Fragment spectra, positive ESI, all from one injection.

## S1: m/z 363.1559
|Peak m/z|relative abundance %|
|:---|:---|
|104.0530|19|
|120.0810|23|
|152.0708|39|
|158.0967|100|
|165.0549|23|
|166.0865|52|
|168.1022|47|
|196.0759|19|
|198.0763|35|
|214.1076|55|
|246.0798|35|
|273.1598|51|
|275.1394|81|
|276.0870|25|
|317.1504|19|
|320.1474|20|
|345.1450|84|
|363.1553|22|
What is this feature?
Ion C18H23N2O6+, likely [M+H]+ of C18H22N2O6; structure open. RT 183 s.
Peak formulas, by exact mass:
- 152.0708 = C8H10NO2+
- 158.0967 = C11H12N+
- 165.0549 = C9H9O3+
- 166.0865 = C9H12NO2+
- 168.1022 = C9H14NO2+
- 196.0759 = C13H10NO+
- 198.0763 = C9H12NO4+
- 214.1076 = C10H16NO4+
- 246.0798 = C16H10N2O+•
- 273.1598 = C16H21N2O2+ (loss of C2H2O4)
- 275.1394 = C15H19N2O3+ (loss of C3H4O3)
- 276.0870 = C14H14NO5+ (loss of C4H9NO)
- 317.1504 = C17H21N2O4+ (loss of CH2O2)
- 345.1450 = C18H21N2O5+ (loss of H2O)
- 363.1553 = C18H23N2O6+ precursor

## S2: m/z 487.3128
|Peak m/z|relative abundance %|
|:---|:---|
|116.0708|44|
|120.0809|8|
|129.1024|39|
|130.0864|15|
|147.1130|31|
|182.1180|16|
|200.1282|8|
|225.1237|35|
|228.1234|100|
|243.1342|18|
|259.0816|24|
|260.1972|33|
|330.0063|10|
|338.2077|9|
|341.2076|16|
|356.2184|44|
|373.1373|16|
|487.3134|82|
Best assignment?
Ion C23H43N4O7+, likely [M+H]+ of C23H42N4O7; structure open. RT 185 s.
Peak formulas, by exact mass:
- 116.0708 = C5H10NO2+
- 130.0864 = C6H12NO2+
- 147.1130 = C6H15N2O2+
- 182.1180 = C10H16NO2+
- 200.1282 = C10H18NO3+
- 225.1237 = C11H17N2O3+
- 228.1234 = C11H18NO4+
- 243.1342 = C11H19N2O4+
- 260.1972 = C12H26N3O3+
- 338.2077 = C17H28N3O4+
- 341.2076 = C17H29N2O5+
- 356.2184 = C17H30N3O5+
- 487.3134 = C23H43N4O7+ precursor

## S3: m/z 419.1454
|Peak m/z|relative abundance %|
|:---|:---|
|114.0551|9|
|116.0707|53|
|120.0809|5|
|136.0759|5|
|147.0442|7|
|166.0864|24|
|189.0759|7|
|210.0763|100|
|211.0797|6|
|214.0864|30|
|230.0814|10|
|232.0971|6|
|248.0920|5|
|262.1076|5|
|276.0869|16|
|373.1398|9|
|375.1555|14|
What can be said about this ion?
Formula only (level 4): C20H22N2O8, [M+H]+. RT 187 s.
Peak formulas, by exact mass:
- 114.0551 = C5H8NO2+
- 116.0707 = C5H10NO2+
- 136.0759 = C8H10NO+
- 147.0442 = C9H7O2+
- 166.0864 = C9H12NO2+
- 189.0759 = C8H13O5+
- 210.0763 = C10H12NO4+
- 214.0864 = C13H12NO2+
- 230.0814 = C13H12NO3+
- 232.0971 = C13H14NO3+
- 248.0920 = C13H14NO4+
- 262.1076 = C14H16NO4+
- 276.0869 = C14H14NO5+
- 373.1398 = C19H21N2O6+ (loss of CH2O2)
- 375.1555 = C19H23N2O6+ (loss of CO2)

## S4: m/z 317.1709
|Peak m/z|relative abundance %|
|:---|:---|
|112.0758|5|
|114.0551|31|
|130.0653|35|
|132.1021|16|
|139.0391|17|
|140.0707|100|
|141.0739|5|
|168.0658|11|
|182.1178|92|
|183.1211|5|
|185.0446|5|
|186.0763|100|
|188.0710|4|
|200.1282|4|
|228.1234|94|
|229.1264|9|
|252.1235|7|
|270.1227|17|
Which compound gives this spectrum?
Ion C14H25N2O6+, likely [M+H]+ of C14H24N2O6; structure open. Class: Carboxylic acids and derivatives. RT 187 s.
Peak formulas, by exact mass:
- 112.0758 = C6H10NO+
- 114.0551 = C5H8NO2+
- 130.0653 = C9H8N+
- 132.1021 = C6H14NO2+
- 139.0391 = C7H7O3+
- 140.0707 = C7H10NO2+
- 168.0658 = C8H10NO3+
- 182.1178 = C10H16NO2+
- 185.0446 = C8H9O5+
- 186.0763 = C8H12NO4+
- 188.0710 = C11H10NO2+
- 200.1282 = C10H18NO3+
- 228.1234 = C11H18NO4+ (loss of C3H7NO2)
- 252.1235 = C13H18NO4+ (loss of CH7NO2)

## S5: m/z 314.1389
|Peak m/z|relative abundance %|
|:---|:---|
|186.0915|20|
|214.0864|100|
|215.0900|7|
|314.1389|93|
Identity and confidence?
Ion formula probably C18H20NO4+. RT 188 s.
Peak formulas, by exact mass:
- 186.0915 = C12H12NO+
- 214.0864 = C13H12NO2+
- 314.1389 = C18H20NO4+ precursor

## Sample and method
Organism or sample type: Bradyrhizobium sp. CF659
Mass spectrometer: Q Exactive
Preparation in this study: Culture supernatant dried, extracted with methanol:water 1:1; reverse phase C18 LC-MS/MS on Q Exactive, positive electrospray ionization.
Sample metadata: strain: Bradyrhizobium sp. CF659; method: C18 reverse phase, positive mode, Q Exactive; material: culture supernatant; extract: methanol-water (1:1); medium: R2A
Title: Populus trees 153 microbial isolates
Keywords: Populus tree, Plant-microbiome
